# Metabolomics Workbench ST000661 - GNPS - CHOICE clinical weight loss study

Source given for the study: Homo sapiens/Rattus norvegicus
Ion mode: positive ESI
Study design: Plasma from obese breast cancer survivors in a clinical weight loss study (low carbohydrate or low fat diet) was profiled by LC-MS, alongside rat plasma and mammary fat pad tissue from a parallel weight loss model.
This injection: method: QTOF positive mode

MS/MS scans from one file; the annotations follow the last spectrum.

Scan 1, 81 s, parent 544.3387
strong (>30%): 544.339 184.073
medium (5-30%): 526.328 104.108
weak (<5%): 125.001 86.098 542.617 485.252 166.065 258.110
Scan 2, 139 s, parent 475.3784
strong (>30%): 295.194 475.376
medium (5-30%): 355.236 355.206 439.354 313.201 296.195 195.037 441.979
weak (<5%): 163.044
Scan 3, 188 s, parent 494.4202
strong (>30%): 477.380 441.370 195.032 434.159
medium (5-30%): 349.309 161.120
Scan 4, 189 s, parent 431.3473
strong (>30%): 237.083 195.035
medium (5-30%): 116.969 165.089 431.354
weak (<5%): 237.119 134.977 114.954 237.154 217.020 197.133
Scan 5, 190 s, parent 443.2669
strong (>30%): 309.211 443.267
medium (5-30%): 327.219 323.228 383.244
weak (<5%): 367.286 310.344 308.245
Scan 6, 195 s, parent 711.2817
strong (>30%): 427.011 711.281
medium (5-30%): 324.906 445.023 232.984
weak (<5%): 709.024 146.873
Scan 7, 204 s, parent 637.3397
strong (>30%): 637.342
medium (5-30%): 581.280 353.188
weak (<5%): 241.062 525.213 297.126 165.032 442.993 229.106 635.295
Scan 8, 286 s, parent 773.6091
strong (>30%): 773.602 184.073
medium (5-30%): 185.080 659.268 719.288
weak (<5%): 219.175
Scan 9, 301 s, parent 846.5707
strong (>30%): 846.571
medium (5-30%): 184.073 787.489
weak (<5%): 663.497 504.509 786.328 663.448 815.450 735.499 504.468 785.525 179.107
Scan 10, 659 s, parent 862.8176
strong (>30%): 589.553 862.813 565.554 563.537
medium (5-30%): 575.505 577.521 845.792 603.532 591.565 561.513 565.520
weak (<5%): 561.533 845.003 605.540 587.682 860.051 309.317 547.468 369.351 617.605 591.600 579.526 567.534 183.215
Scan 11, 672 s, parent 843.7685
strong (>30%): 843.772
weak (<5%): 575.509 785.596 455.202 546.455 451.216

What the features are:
1 (544.3387): [M+H]+ of LPC 20:4, C28H50NO7P (rule-based lipid annotation).
Annotated peaks: 544.339 = C28H51NO7P+ (precursor); 526.328 = C28H49NO6P+ loss of H2O; 184.073 = C5H15NO4P+; 125.001 = C2H6O4P+; 104.108 = C5H14NO+
2 (475.3784): No confident match or formula.
3 (494.4202): No annotation.
4 (431.3473): No annotation.
5 (443.2669): No annotation.
6 (711.2817): Unknown.
7 (637.3397): No annotation.
8 (773.6091): No annotation.
9 (846.5707): Unknown.
10 (862.8176): Not annotated.
11 (843.7685): No confident match or formula.
